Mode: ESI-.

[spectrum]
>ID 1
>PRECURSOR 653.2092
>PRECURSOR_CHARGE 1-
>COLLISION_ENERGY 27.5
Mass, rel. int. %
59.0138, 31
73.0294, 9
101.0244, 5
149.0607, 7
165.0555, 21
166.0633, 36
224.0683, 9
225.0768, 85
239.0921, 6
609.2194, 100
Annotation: C30H37O16-; most likely C30H38O16 as [M-H]-. No structure assigned.
Assigned peaks: 59.0138: C2H3O2- | 73.0294: C3H5O2- | 101.0244: C4H5O3- | 149.0607: C9H9O2- | 165.0555: C9H9O3- | 166.0633: C9H10O3-• | 225.0768: C11H13O5- | 239.0921: C12H15O5- | 609.2194: C29H37O14- loss of CO2

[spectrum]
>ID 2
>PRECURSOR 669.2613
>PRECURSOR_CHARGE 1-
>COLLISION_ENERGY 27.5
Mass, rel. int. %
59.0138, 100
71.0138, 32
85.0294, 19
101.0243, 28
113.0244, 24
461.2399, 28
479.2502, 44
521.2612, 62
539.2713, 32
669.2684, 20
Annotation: The ion is C28H45O18-.
Assigned peaks: 59.0138: C2H3O2- | 71.0138: C3H3O2- | 85.0294: C4H5O2- | 101.0243: C4H5O3- | 113.0244: C5H5O3- | 461.2399: C22H37O10- | 479.2502: C22H39O11- | 521.2612: C24H41O12- | 539.2713: C24H43O13- | 669.2684: C28H45O18- (precursor)

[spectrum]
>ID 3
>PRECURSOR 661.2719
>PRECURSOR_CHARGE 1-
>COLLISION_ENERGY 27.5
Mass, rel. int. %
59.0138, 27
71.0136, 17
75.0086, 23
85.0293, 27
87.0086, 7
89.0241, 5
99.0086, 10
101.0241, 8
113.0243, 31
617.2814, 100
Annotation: The ion is C30H45O16-.
Assigned peaks: 59.0138: C2H3O2- | 71.0136: C3H3O2- | 75.0086: C2H3O3- | 85.0293: C4H5O2- | 87.0086: C3H3O3- | 89.0241: C3H5O3- | 99.0086: C4H3O3- | 101.0241: C4H5O3- | 113.0243: C5H5O3- | 617.2814: C29H45O14- loss of CO2

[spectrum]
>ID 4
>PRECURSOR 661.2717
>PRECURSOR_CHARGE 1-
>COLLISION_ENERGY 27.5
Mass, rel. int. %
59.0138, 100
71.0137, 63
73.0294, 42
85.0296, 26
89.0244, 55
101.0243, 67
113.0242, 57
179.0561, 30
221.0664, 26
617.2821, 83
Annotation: C30H45O16-; most likely C30H46O16 as [M-H]-. No structure assigned.
Assigned peaks: 59.0138: C2H3O2- | 71.0137: C3H3O2- | 73.0294: C3H5O2- | 85.0296: C4H5O2- | 89.0244: C3H5O3- | 101.0243: C4H5O3- | 113.0242: C5H5O3- | 179.0561: C6H11O6- | 221.0664: C8H13O7- | 617.2821: C29H45O14- loss of CO2

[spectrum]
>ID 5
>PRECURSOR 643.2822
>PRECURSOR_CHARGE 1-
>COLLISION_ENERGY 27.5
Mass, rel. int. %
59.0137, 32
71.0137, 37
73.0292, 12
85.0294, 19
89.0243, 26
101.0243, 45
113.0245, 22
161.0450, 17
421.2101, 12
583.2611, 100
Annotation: The ion is C27H47O17-.
Assigned peaks: 59.0137: C2H3O2- | 71.0137: C3H3O2- | 73.0292: C3H5O2- | 85.0294: C4H5O2- | 89.0243: C3H5O3- | 101.0243: C4H5O3- | 113.0245: C5H5O3- | 161.0450: C6H9O5- | 421.2101: C19H33O10- | 583.2611: C25H43O15- loss of C2H4O2

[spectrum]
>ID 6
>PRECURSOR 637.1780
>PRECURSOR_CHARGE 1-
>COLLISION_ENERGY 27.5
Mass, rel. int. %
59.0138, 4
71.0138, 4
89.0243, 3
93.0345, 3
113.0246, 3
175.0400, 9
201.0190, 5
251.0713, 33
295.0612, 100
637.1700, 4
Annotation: C29H33O16-; most likely C29H34O16 as [M-H]-. No structure assigned.
Assigned peaks: 175.0400: C10H7O3- | 251.0713: C16H11O3- | 295.0612: C17H11O5-

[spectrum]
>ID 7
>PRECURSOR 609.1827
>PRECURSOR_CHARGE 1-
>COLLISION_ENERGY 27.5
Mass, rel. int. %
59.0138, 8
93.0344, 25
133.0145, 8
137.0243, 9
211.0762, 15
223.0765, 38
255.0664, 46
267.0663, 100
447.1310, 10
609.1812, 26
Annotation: C28H33O15-; most likely C28H34O15 as [M-H]-. No structure assigned.
Assigned peaks: 59.0138: C2H3O2- | 93.0344: C6H5O- | 133.0145: C4H5O5- | 137.0243: C7H5O3- | 211.0762: C14H11O2- | 223.0765: C15H11O2- | 255.0664: C15H11O4- | 267.0663: C16H11O4- | 447.1310: C22H23O10- | 609.1812: C28H33O15- (precursor)

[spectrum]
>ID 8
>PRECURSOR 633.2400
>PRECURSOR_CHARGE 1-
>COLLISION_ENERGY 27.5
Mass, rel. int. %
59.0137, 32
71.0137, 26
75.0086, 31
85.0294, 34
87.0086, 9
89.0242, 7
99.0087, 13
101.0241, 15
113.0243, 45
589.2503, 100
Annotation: The ion is C28H41O16-.
Assigned peaks: 59.0137: C2H3O2- | 71.0137: C3H3O2- | 75.0086: C2H3O3- | 85.0294: C4H5O2- | 87.0086: C3H3O3- | 89.0242: C3H5O3- | 99.0087: C4H3O3- | 101.0241: C4H5O3- | 113.0243: C5H5O3- | 589.2503: C27H41O14- loss of CO2

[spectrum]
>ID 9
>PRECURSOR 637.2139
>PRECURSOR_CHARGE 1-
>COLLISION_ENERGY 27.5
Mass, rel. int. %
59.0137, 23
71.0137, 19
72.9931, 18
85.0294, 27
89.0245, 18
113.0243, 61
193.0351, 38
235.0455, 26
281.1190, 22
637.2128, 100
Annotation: The ion is C30H37O15-.
Assigned peaks: 59.0137: C2H3O2- | 71.0137: C3H3O2- | 72.9931: C2HO3- | 85.0294: C4H5O2- | 89.0245: C3H5O3- | 113.0243: C5H5O3- | 193.0351: C6H9O7- | 235.0455: C8H11O8- | 281.1190: C18H17O3- | 637.2128: C30H37O15- (precursor)

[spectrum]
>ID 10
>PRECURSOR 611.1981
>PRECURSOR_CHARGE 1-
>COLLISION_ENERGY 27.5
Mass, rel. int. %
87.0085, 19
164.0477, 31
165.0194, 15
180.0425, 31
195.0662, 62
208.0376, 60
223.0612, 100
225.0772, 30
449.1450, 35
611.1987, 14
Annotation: C28H35O15-; most likely C28H36O15 as [M-H]-. No structure assigned.
Assigned peaks: 87.0085: C3H3O3- | 164.0477: C9H8O3-• | 165.0194: C8H5O4- | 180.0425: C9H8O4-• | 195.0662: C10H11O4- | 208.0376: C10H8O5-• | 223.0612: C11H11O5- | 225.0772: C11H13O5- | 449.1450: C22H25O10- | 611.1987: C28H35O15- (precursor)

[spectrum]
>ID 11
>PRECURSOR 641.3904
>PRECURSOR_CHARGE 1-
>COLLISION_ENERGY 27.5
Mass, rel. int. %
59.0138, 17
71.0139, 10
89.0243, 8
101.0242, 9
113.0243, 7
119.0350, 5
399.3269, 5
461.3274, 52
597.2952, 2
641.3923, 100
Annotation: C34H57O11-; most likely C34H58O11 as [M-H]-. No structure assigned.
Assigned peaks: 59.0138: C2H3O2- | 71.0139: C3H3O2- | 89.0243: C3H5O3- | 101.0242: C4H5O3- | 113.0243: C5H5O3- | 119.0350: C4H7O4- | 399.3269: C27H43O2- | 461.3274: C28H45O5- | 641.3923: C34H57O11- (precursor)

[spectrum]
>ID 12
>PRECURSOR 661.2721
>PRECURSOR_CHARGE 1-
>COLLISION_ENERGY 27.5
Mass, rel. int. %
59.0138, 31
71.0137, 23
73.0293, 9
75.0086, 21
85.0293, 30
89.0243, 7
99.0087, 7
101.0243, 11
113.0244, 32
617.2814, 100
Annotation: The ion is C30H45O16-.
Assigned peaks: 59.0138: C2H3O2- | 71.0137: C3H3O2- | 73.0293: C3H5O2- | 75.0086: C2H3O3- | 85.0293: C4H5O2- | 89.0243: C3H5O3- | 99.0087: C4H3O3- | 101.0243: C4H5O3- | 113.0244: C5H5O3- | 617.2814: C29H45O14- loss of CO2

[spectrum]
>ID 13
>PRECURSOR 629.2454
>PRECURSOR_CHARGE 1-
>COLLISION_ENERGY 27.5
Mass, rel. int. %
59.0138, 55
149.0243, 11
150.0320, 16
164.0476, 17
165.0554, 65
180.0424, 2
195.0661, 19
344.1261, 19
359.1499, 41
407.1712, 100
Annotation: C29H41O15-; most likely C27H38O13 as [M+CH3COO]-. No structure assigned. Class: Lignan glycosides.
Assigned peaks: 59.0138: C2H3O2- | 149.0243: C8H5O3- | 150.0320: C8H6O3-• | 164.0476: C9H8O3-• | 165.0554: C9H9O3- | 195.0661: C10H11O4- | 344.1261: C19H20O6-• | 359.1499: C20H23O6- | 407.1712: C21H27O8-
Structure candidates for C27H38O13 [M+CH3COO]-, most likely first: COc1cc(C(O)C(CO)Oc2c(OC)cc(CCCO)cc2OC)ccc1OC1OC(CO)C(O)C(O)C1O (0.49) | not listed (0.51)

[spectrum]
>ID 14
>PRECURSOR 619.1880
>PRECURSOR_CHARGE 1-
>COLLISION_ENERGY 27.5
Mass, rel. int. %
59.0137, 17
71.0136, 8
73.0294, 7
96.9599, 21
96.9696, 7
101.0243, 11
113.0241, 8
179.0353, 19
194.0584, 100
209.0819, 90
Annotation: C26H35O17-; most likely C26H36O17 as [M-H]-. No structure assigned.
Assigned peaks: 59.0137: C2H3O2- | 71.0136: C3H3O2- | 73.0294: C3H5O2- | 101.0243: C4H5O3- | 113.0241: C5H5O3- | 179.0353: C9H7O4- | 194.0584: C10H10O4-• | 209.0819: C11H13O4-

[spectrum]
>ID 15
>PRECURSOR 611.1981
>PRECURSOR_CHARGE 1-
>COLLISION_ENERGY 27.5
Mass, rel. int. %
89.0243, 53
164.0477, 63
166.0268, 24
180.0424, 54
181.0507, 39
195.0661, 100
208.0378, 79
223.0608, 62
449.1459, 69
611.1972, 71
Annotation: C28H35O15-; most likely C28H36O15 as [M-H]-. No structure assigned.
Assigned peaks: 89.0243: C3H5O3- | 164.0477: C9H8O3-• | 166.0268: C8H6O4-• | 180.0424: C9H8O4-• | 181.0507: C9H9O4- | 195.0661: C10H11O4- | 208.0378: C10H8O5-• | 223.0608: C11H11O5- | 449.1459: C22H25O10- | 611.1972: C28H35O15- (precursor)

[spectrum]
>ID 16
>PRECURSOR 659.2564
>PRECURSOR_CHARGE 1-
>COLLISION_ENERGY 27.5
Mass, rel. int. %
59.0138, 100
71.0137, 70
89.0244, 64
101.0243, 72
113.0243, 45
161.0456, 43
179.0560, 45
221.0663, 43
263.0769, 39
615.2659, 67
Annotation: The ion is C30H43O16-.
Assigned peaks: 59.0138: C2H3O2- | 71.0137: C3H3O2- | 89.0244: C3H5O3- | 101.0243: C4H5O3- | 113.0243: C5H5O3- | 161.0456: C6H9O5- | 179.0560: C6H11O6- | 221.0663: C8H13O7- | 263.0769: C10H15O8- | 615.2659: C29H43O14- loss of CO2

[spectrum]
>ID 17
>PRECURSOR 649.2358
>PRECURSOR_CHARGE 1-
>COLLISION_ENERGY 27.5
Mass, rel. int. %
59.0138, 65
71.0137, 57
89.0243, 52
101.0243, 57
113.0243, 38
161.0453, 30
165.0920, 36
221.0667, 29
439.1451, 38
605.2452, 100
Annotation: Best ion formula, uncertain: C28H41O17-.
Assigned peaks: 59.0138: C2H3O2- | 71.0137: C3H3O2- | 89.0243: C3H5O3- | 101.0243: C4H5O3- | 113.0243: C5H5O3- | 161.0453: C6H9O5- | 165.0920: C10H13O2- | 221.0667: C8H13O7- | 439.1451: C17H27O13- | 605.2452: C27H41O15- loss of CO2

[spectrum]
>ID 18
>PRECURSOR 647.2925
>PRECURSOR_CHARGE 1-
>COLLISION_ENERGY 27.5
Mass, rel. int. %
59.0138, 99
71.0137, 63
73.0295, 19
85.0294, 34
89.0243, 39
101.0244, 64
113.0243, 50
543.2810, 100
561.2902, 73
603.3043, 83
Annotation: C30H47O15-; most likely C30H48O15 as [M-H]-. No structure assigned.
Assigned peaks: 59.0138: C2H3O2- | 71.0137: C3H3O2- | 73.0295: C3H5O2- | 85.0294: C4H5O2- | 89.0243: C3H5O3- | 101.0244: C4H5O3- | 113.0243: C5H5O3- | 543.2810: C27H43O11- | 603.3043: C29H47O13- loss of CO2

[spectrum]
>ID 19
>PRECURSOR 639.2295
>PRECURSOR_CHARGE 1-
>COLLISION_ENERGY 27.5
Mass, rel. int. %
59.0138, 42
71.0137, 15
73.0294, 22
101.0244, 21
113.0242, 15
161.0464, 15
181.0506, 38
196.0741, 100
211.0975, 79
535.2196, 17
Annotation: The ion is C30H39O15-.
Assigned peaks: 59.0138: C2H3O2- | 71.0137: C3H3O2- | 73.0294: C3H5O2- | 101.0244: C4H5O3- | 113.0242: C5H5O3- | 161.0464: C6H9O5- | 181.0506: C9H9O4- | 196.0741: C10H12O4-• | 211.0975: C11H15O4- | 535.2196: C27H35O11-

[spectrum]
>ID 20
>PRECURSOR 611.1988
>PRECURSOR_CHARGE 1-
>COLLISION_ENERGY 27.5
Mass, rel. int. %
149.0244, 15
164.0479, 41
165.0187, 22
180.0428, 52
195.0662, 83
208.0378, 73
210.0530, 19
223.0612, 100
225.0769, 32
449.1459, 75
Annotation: C28H35O15-; most likely C28H36O15 as [M-H]-. No structure assigned.
Assigned peaks: 149.0244: C8H5O3- | 164.0479: C9H8O3-• | 165.0187: C8H5O4- | 180.0428: C9H8O4-• | 195.0662: C10H11O4- | 208.0378: C10H8O5-• | 210.0530: C10H10O5-• | 223.0612: C11H11O5- | 225.0769: C11H13O5- | 449.1459: C22H25O10-

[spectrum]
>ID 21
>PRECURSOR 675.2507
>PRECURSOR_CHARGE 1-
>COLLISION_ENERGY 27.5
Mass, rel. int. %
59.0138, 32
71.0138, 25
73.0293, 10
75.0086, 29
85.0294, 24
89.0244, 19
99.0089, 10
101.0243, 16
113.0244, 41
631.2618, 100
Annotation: C30H43O17-; most likely C30H44O17 as [M-H]-. No structure assigned.
Assigned peaks: 59.0138: C2H3O2- | 71.0138: C3H3O2- | 73.0293: C3H5O2- | 75.0086: C2H3O3- | 85.0294: C4H5O2- | 89.0244: C3H5O3- | 99.0089: C4H3O3- | 101.0243: C4H5O3- | 113.0244: C5H5O3- | 631.2618: C29H43O15- loss of CO2

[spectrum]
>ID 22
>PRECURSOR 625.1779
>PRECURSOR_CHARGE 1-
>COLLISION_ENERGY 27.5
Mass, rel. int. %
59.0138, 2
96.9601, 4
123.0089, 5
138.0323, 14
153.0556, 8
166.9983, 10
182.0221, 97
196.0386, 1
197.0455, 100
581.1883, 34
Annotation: C28H33O16-; most likely C28H34O16 as [M-H]-. No structure assigned.
Assigned peaks: 138.0323: C7H6O3-• | 153.0556: C8H9O3- | 182.0221: C8H6O5-• | 197.0455: C9H9O5- | 581.1883: C27H33O14- loss of CO2

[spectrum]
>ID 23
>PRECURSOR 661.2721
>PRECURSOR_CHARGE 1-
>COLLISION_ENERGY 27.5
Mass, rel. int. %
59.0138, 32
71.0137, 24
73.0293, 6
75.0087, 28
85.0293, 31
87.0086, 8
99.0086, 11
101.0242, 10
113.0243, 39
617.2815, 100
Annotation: The ion is C30H45O16-.
Assigned peaks: 59.0138: C2H3O2- | 71.0137: C3H3O2- | 73.0293: C3H5O2- | 75.0087: C2H3O3- | 85.0293: C4H5O2- | 87.0086: C3H3O3- | 99.0086: C4H3O3- | 101.0242: C4H5O3- | 113.0243: C5H5O3- | 617.2815: C29H45O14- loss of CO2

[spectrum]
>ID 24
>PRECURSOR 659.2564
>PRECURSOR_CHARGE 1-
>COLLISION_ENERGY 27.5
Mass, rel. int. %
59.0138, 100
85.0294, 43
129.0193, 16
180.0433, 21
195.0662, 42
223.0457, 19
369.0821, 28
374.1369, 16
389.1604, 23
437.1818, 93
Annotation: C30H43O16-; most likely C28H40O14 as [M+CH3COO]-. No structure assigned.
Assigned peaks: 59.0138: C2H3O2- | 85.0294: C4H5O2- | 129.0193: C5H5O4- | 180.0433: C9H8O4-• | 195.0662: C10H11O4- | 223.0457: C7H11O8- | 374.1369: C20H22O7-• | 389.1604: C21H25O7- | 437.1818: C22H29O9-
Structure candidates for C28H40O14 [M+CH3COO]-, most likely first: COc1cc(CCCO)cc(OC)c1OC(CO)C(O)c1cc(OC)c(OC2OC(CO)C(O)C(O)C2O)c(OC)c1 (in silico) (0.19) | not listed (0.81)

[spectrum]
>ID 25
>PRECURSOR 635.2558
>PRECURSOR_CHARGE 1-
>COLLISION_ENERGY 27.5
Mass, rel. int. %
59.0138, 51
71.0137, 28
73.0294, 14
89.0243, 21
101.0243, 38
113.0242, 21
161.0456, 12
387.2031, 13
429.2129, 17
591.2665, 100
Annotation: The ion is C28H43O16-.
Assigned peaks: 59.0138: C2H3O2- | 71.0137: C3H3O2- | 73.0294: C3H5O2- | 89.0243: C3H5O3- | 101.0243: C4H5O3- | 113.0242: C5H5O3- | 161.0456: C6H9O5- | 387.2031: C19H31O8- | 429.2129: C21H33O9- | 591.2665: C27H43O14- loss of CO2

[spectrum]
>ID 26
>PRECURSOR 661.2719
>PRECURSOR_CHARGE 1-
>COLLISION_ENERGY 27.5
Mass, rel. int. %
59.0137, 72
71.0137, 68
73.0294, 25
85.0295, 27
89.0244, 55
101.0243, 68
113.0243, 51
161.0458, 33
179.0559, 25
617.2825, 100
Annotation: The ion is C30H45O16-.
Assigned peaks: 59.0137: C2H3O2- | 71.0137: C3H3O2- | 73.0294: C3H5O2- | 85.0295: C4H5O2- | 89.0244: C3H5O3- | 101.0243: C4H5O3- | 113.0243: C5H5O3- | 161.0458: C6H9O5- | 179.0559: C6H11O6- | 617.2825: C29H45O14- loss of CO2

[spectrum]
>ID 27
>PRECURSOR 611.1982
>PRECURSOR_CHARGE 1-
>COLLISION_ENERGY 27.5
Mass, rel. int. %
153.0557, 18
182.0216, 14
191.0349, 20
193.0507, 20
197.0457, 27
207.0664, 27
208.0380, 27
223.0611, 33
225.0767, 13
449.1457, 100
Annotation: C28H35O15-; most likely C28H36O15 as [M-H]-. No structure assigned.
Assigned peaks: 153.0557: C8H9O3- | 182.0216: C8H6O5-• | 191.0349: C10H7O4- | 193.0507: C10H9O4- | 197.0457: C9H9O5- | 207.0664: C11H11O4- | 208.0380: C10H8O5-• | 223.0611: C11H11O5- | 225.0767: C11H13O5- | 449.1457: C22H25O10-

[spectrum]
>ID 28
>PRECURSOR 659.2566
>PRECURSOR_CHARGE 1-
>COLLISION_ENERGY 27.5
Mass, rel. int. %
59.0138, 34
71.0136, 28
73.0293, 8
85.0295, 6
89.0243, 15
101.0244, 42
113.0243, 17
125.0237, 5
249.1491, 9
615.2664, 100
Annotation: C30H43O16-; most likely C30H44O16 as [M-H]-. No structure assigned.
Assigned peaks: 59.0138: C2H3O2- | 71.0136: C3H3O2- | 73.0293: C3H5O2- | 85.0295: C4H5O2- | 89.0243: C3H5O3- | 101.0244: C4H5O3- | 113.0243: C5H5O3- | 125.0237: C6H5O3- | 615.2664: C29H43O14- loss of CO2

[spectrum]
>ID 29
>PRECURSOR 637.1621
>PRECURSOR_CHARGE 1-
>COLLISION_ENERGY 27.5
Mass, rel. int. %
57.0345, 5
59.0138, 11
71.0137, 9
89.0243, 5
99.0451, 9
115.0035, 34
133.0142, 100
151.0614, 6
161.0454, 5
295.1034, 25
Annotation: Best ion formula, uncertain: C25H33O19-.
Assigned peaks: 57.0345: C3H5O- | 59.0138: C2H3O2- | 71.0137: C3H3O2- | 89.0243: C3H5O3- | 99.0451: C5H7O2- | 115.0035: C4H3O4- | 133.0142: C4H5O5- | 151.0614: C5H11O5- | 161.0454: C6H9O5- | 295.1034: C11H19O9-

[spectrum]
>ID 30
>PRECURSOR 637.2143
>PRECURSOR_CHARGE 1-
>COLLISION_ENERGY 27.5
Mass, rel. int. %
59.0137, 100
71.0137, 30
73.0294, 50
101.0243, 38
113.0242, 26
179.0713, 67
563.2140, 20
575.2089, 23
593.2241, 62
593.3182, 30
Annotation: C30H37O15-; most likely C30H38O15 as [M-H]-. No structure assigned.
Assigned peaks: 59.0137: C2H3O2- | 71.0137: C3H3O2- | 73.0294: C3H5O2- | 101.0243: C4H5O3- | 113.0242: C5H5O3- | 179.0713: C10H11O3- | 563.2140: C28H35O12- loss of C2H2O3 | 593.2241: C29H37O13- loss of CO2

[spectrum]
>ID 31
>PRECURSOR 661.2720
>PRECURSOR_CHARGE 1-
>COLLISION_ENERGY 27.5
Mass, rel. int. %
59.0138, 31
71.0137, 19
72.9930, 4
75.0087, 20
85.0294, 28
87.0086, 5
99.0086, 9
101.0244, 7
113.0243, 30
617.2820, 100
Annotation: The ion is C30H45O16-.
Assigned peaks: 59.0138: C2H3O2- | 71.0137: C3H3O2- | 72.9930: C2HO3- | 75.0087: C2H3O3- | 85.0294: C4H5O2- | 87.0086: C3H3O3- | 99.0086: C4H3O3- | 101.0244: C4H5O3- | 113.0243: C5H5O3- | 617.2820: C29H45O14- loss of CO2

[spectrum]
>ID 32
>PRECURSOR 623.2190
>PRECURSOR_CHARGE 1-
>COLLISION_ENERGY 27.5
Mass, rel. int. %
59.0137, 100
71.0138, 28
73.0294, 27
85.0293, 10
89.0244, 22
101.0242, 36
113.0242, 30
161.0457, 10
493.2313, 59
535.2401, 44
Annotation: The ion is C26H39O17-.
Assigned peaks: 59.0137: C2H3O2- | 71.0138: C3H3O2- | 73.0294: C3H5O2- | 85.0293: C4H5O2- | 89.0244: C3H5O3- | 101.0242: C4H5O3- | 113.0242: C5H5O3- | 161.0457: C6H9O5- | 493.2313: C22H37O12- | 535.2401: C24H39O13- loss of C2O4

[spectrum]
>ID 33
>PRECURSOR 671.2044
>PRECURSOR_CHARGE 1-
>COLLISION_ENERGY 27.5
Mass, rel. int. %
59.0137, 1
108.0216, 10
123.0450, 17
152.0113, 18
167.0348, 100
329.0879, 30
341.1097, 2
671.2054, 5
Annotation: The ion is best explained as C26H39O20-.
Assigned peaks: 108.0216: C6H4O2-• | 123.0450: C7H7O2- | 152.0113: C7H4O4-• | 167.0348: C8H7O4- | 329.0879: C14H17O9- | 671.2054: C26H39O20- (precursor)

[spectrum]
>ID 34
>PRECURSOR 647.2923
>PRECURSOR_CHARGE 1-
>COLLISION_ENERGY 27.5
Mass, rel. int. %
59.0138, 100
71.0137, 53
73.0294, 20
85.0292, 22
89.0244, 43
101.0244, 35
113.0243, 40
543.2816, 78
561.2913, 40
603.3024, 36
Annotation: The ion is C30H47O15-.
Assigned peaks: 59.0138: C2H3O2- | 71.0137: C3H3O2- | 73.0294: C3H5O2- | 85.0292: C4H5O2- | 89.0244: C3H5O3- | 101.0244: C4H5O3- | 113.0243: C5H5O3- | 543.2816: C27H43O11- | 561.2913: C27H45O12- loss of C3H2O3 | 603.3024: C29H47O13- loss of CO2

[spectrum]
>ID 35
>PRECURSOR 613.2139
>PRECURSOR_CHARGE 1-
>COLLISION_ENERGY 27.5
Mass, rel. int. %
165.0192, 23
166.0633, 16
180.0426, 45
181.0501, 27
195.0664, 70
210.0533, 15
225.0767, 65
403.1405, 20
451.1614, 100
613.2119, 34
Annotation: C28H37O15-; most likely C28H38O15 as [M-H]-. No structure assigned.
Assigned peaks: 165.0192: C8H5O4- | 166.0633: C9H10O3-• | 180.0426: C9H8O4-• | 181.0501: C9H9O4- | 195.0664: C10H11O4- | 210.0533: C10H10O5-• | 225.0767: C11H13O5- | 403.1405: C21H23O8- | 451.1614: C22H27O10- | 613.2119: C28H37O15- (precursor)

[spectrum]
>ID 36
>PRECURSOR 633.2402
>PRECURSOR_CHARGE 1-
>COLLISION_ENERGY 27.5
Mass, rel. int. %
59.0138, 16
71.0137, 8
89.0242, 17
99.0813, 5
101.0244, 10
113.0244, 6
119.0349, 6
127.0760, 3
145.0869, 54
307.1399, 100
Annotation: Best ion formula, uncertain: C28H41O16-.
Assigned peaks: 59.0138: C2H3O2- | 71.0137: C3H3O2- | 89.0242: C3H5O3- | 99.0813: C6H11O- | 101.0244: C4H5O3- | 113.0244: C5H5O3- | 119.0349: C4H7O4- | 145.0869: C7H13O3- | 307.1399: C13H23O8-

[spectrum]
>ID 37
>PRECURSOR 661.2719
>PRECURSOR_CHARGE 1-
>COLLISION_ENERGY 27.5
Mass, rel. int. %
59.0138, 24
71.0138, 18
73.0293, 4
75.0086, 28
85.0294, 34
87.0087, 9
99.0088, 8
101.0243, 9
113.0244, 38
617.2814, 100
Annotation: The ion is C30H45O16-.
Assigned peaks: 59.0138: C2H3O2- | 71.0138: C3H3O2- | 75.0086: C2H3O3- | 85.0294: C4H5O2- | 87.0087: C3H3O3- | 99.0088: C4H3O3- | 101.0243: C4H5O3- | 113.0244: C5H5O3- | 617.2814: C29H45O14- loss of CO2

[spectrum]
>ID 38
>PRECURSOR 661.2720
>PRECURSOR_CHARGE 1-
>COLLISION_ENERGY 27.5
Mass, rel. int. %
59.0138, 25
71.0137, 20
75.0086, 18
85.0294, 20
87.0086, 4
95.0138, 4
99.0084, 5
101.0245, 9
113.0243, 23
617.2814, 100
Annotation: The ion is C30H45O16-.
Assigned peaks: 59.0138: C2H3O2- | 71.0137: C3H3O2- | 75.0086: C2H3O3- | 85.0294: C4H5O2- | 87.0086: C3H3O3- | 95.0138: C5H3O2- | 99.0084: C4H3O3- | 101.0245: C4H5O3- | 113.0243: C5H5O3- | 617.2814: C29H45O14- loss of CO2

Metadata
Source given for the study: Selaginella moellendorffii
MS platform: Q Exactive
Title: Reference metabolome of Selaginella moellendorffii, several tissues, redundant spectra removed
